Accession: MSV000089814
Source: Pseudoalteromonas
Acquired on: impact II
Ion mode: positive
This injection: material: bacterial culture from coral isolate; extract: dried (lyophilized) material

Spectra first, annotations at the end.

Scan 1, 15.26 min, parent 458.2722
81.0700 (4, C6H9+), 95.0856 (5, C7H11+), 109.1012 (3), 164.0161 (100, C2H7NNaO6+), 165.0194 (9), 166.0129 (3), 197.0804 (13, C10H13O4+), 211.2055 (5, C14H27O+), 216.1378 (3), 229.2167 (4, C14H29O2+), 293.2465 (5, C19H33O2+), 295.2617 (4, C19H35O2+), 440.2619 (6, C21H39NNaO7+ loss of H2O), 458.2710 (12, C21H41NNaO8+ precursor)
Scan 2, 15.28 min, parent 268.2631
69.0702 (10, C5H9+), 81.0700 (10, C6H9+), 83.0856 (18, C6H11+), 93.0699 (8, C7H9+), 95.0855 (12, C7H11+), 97.0649 (9, C6H9O+), 97.1011 (18, C7H13+), 100.0756 (9, C5H10NO+), 111.0804 (7, C7H11O+), 114.0911 (8, C6H12NO+), 121.1015 (7, C9H13+), 233.2262 (21, C17H29+ loss of H2O + NH3), 251.2366 (19, C17H31O+ loss of NH3), 268.2631 (100, C17H34NO+ precursor)
Scan 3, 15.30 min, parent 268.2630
69.0700 (10, C5H9+), 81.0698 (11, C6H9+), 83.0857 (23, C6H11+), 93.0698 (8, C7H9+), 95.0855 (12, C7H11+), 97.0649 (9, C6H9O+), 97.1012 (16, C7H13+), 100.0756 (9, C5H10NO+), 114.0914 (8, C6H12NO+), 121.1012 (7, C9H13+), 135.1170 (9, C10H15+), 233.2261 (18, C17H29+ loss of H2O + NH3), 251.2365 (21, C17H31O+ loss of NH3), 268.2628 (100, C17H34NO+ precursor)

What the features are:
1 (458.2722): Best formula C21H41NO8 as [M+Na]+; not identified further.
2 (268.2631): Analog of FA 18:1 amide; mass difference -14.0157, -CH2. So [M+H]+ of C17H33NO. Likely change: one CH2 fewer (demethylated form or lower homolog). The formula is firmer than the structure.
3 (268.2630): The ion is C17H34NO+. Confidence 0.98.
